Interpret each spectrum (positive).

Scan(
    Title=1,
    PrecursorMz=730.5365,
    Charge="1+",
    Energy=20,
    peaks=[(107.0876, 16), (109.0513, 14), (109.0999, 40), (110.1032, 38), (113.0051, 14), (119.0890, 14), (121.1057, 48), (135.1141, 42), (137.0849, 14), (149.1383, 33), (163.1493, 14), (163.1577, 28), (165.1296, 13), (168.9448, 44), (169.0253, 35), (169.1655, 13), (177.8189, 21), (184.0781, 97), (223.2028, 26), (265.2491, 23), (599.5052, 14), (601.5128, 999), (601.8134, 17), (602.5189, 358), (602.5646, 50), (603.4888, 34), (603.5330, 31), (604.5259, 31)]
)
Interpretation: The ion is C40H77NO8P+. Class: Glycerophospholipids. Confidence 0.90. RT = 255 s

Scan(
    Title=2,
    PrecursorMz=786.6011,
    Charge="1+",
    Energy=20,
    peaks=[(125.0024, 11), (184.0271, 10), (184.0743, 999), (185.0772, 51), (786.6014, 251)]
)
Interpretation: The ion is C44H85NO8P+. Class: Glycerophospholipids. Confidence 1.00. RT = 274 s.
Annotated peaks: 184.0743 C5H15NO4P+; 786.6014 C44H85NO8P+ (precursor)

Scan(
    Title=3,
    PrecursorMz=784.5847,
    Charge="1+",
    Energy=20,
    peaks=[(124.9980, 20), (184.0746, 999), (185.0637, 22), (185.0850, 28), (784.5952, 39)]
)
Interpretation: Ion C44H83NO8P+, likely [M+H]+ of C44H82NO8P; structure open. Class: Glycerophospholipids. Confidence 0.93. RT = 272 s

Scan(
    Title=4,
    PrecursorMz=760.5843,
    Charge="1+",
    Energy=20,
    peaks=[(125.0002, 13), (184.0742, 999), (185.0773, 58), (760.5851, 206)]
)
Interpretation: Ion C42H83NO8P+, likely [M+H]+ of C42H82NO8P; structure open. Class: Glycerophospholipids. Confidence 0.96. RT = 270 s.
Annotated peaks: 184.0742 C5H15NO4P+; 760.5851 C42H83NO8P+ (precursor)

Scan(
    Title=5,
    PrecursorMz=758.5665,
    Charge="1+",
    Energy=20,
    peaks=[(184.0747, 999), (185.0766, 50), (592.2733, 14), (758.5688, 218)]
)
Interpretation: Ion C42H81NO8P+, likely [M+H]+ of C42H80NO8P; structure open. Class: Glycerophospholipids. Confidence 0.92. RT = 264 s.
Annotated peaks: 184.0747 C12H10NO+; 758.5688 C42H81NO8P+ (precursor)

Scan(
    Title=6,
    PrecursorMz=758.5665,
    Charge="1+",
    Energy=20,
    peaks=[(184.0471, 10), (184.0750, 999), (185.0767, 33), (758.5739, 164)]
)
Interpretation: Ion C42H81NO8P+, likely [M+H]+ of C42H80NO8P; structure open. Class: Glycerophospholipids. Confidence 0.92. RT = 263 s.
Annotated peaks: 184.0750 C12H10NO+; 758.5739 C42H81NO8P+ (precursor)

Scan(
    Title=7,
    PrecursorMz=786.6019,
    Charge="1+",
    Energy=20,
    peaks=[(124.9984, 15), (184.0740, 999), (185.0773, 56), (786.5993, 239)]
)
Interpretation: The ion is C44H85NO8P+. Class: Glycerophospholipids. Confidence 1.00. RT = 273 s.
Annotated peaks: 184.0740 C5H15NO4P+; 786.5993 C44H85NO8P+ (precursor)

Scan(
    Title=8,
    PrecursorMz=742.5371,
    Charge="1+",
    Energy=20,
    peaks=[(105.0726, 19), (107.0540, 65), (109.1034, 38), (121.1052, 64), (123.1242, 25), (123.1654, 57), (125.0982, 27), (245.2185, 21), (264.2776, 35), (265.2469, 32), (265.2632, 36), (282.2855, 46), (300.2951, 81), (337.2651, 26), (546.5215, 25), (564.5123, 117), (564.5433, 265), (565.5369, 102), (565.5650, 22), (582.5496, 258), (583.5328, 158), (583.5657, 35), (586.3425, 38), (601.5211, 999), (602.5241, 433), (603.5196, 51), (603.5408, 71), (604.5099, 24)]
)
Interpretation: phosphatidylethanolamine; PE 36:3; C41H76NO8P; [M+H]+. Only the total of carbons and double bonds is known. RT = 266 s.
Annotated peaks: 565.5369 C40H69O+ (CH8NO7P lost); 601.5211 C39H69O4+ (C2H8NO4P lost)

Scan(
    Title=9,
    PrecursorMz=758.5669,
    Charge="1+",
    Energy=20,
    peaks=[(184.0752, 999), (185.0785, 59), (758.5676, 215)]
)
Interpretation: Ion C42H81NO8P+, likely [M+H]+ of C42H80NO8P; structure open. Class: Glycerophospholipids. Confidence 0.92. RT = 257 s.
Annotated peaks: 184.0752 C12H10NO+; 758.5676 C42H81NO8P+ (precursor)

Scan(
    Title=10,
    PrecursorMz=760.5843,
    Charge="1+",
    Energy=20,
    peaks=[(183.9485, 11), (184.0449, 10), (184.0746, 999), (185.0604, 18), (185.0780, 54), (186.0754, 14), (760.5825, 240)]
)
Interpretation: phosphatidylcholine; PC 34:1; C42H82NO8P; [M+H]+. Sum composition; the individual chains are not resolved. RT = 267 s

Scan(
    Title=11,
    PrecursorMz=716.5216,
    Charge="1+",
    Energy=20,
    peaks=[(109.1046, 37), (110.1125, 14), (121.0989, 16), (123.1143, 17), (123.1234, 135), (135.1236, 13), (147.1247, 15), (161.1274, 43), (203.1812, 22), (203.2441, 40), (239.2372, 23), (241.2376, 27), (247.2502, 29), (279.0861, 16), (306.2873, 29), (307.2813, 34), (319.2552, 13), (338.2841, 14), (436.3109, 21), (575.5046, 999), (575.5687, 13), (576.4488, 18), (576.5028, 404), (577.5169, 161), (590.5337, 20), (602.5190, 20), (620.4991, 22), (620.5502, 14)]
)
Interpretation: Lipid: PE 34:2 (C39H74NO8P, [M+H]+). Sum composition; the individual chains are not resolved. RT = 262 s.
Annotated peaks: 575.5046 C37H67O4+ (C2H8NO4P lost); 577.5169 C37H69O4+ (C2H6NO4P lost)

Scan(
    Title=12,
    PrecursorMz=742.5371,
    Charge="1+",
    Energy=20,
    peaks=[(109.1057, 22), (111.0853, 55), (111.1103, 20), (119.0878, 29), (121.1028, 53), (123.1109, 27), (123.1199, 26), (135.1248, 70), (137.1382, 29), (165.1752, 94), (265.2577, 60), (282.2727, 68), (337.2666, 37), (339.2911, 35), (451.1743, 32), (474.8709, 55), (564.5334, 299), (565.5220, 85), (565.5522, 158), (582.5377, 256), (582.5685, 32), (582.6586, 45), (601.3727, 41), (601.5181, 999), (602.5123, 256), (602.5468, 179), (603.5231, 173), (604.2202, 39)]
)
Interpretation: Lipid: PE 36:3 (C41H76NO8P, [M+H]+). RT = 266 s.
Annotated peaks: 564.5334 C36H70NO3+ (C5H7O5P lost); 565.5522 C37H73O3+ (C4H4NO5P lost); 601.5181 C39H69O4+ (C2H8NO4P lost); 602.5123 C38H68NO4+ (C3H9O4P lost)

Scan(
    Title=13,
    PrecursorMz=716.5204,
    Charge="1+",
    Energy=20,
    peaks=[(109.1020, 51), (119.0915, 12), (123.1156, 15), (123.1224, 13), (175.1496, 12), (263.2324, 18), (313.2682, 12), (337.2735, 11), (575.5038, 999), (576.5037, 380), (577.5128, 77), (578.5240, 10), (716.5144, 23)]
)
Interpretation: PE 34:2, C39H74NO8P, [M+H]+; phosphatidylethanolamine by its class-specific fragments. Sum composition; the individual chains are not resolved. RT = 260 s.
Annotated peaks: 109.1020 C8H13+; 575.5038 C37H67O4+ (C2H8NO4P lost); 716.5144 C39H75NO8P+ (precursor)

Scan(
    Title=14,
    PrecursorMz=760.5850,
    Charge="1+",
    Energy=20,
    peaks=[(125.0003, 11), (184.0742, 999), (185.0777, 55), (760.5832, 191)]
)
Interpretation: Ion C42H83NO8P+, likely [M+H]+ of C42H82NO8P; structure open. Class: Glycerophospholipids. Confidence 0.96. RT = 269 s.
Annotated peaks: 184.0742 C5H15NO4P+; 760.5832 C42H83NO8P+ (precursor)

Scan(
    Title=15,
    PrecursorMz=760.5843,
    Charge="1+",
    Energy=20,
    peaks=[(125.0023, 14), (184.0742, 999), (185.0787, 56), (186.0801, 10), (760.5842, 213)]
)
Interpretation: Ion C42H83NO8P+, likely [M+H]+ of C42H82NO8P; structure open. Class: Glycerophospholipids. Confidence 0.98. RT = 271 s.
Annotated peaks: 184.0742 C5H15NO4P+; 760.5842 C42H83NO8P+ (precursor)

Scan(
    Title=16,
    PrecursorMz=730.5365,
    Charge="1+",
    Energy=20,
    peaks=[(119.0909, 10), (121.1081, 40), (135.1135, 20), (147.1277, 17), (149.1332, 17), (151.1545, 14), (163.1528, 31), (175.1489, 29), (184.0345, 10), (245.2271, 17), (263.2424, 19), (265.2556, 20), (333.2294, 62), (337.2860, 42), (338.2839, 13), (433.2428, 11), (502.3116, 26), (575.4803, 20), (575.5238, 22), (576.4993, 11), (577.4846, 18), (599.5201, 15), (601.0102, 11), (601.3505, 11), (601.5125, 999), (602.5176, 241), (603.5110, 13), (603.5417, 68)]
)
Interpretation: The ion is C40H77NO8P+. Class: Glycerophospholipids. Confidence 0.90. RT = 256 s.
Annotated peaks: 337.2860 C18H42O3P+

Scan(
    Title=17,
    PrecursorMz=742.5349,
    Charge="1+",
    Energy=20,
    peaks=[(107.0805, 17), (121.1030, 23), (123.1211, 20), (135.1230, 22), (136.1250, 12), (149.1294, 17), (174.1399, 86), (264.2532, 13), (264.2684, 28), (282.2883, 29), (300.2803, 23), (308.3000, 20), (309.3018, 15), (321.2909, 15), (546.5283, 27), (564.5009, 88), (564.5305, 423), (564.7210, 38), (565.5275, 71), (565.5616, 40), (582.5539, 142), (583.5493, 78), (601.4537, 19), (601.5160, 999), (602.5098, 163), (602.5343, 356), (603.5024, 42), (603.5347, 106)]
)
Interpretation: Level 3: PE 36:3 | C41H76NO8P | [M+H]+. Sum composition; the individual chains are not resolved. RT = 264 s.
Annotated peaks: 564.5009 C35H66NO4+ (C6H11O4P lost); 601.5160 C39H69O4+ (C2H8NO4P lost); 603.5024 C38H67O5+ (C3H10NO3P lost)

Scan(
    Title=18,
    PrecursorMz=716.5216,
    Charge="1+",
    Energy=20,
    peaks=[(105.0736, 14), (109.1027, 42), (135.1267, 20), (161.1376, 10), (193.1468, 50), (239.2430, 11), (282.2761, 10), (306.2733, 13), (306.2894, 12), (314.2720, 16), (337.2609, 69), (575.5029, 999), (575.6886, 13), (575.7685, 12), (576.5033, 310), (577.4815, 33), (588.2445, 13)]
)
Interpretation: [M+H]+ of PE 34:2, C39H74NO8P (rule-based lipid annotation). RT = 261 s.
Annotated peaks: 575.5029 C37H67O4+ (C2H8NO4P lost)

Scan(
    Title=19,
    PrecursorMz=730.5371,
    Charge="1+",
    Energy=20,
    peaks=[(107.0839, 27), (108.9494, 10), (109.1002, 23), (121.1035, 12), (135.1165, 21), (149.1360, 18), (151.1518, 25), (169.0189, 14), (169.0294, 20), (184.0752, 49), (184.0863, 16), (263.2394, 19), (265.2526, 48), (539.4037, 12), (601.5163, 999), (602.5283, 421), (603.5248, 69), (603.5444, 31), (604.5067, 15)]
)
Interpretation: The ion is C40H77NO8P+. Class: Glycerophospholipids. Confidence 0.90. RT = 254 s.
Annotated peaks: 184.0752 C12H10NO+; 265.2526 C18H33O+; 601.5163 C39H69O4+ (CH8NO4P lost); 602.5283 C35H73NO4P+ (C5H4O4 lost)
Possible structures for C40H73O8P [M+NH4]+ (probability): CCCCCC=CCC=CCCCCCCCC(=O)OC(COC(=O)CCCCCCCC=CCCCCCCCC)COP(=O)(O)OC: 30%; none of these: 70%

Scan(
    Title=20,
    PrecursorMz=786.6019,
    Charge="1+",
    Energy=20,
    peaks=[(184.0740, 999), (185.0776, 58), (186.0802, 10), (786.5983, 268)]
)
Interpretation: The ion is C44H85NO8P+. Class: Glycerophospholipids. Confidence 0.99. RT = 272 s.
Annotated peaks: 184.0740 C5H15NO4P+; 786.5983 C44H85NO8P+ (precursor)

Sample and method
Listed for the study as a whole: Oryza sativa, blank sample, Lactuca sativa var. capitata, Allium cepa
Mass spectrometer: Waters Xevo G2 Q-Tof
Sample metadata: cultivar: Norin 61; organism: Triticum aestivum; tissue: Endosperm
Data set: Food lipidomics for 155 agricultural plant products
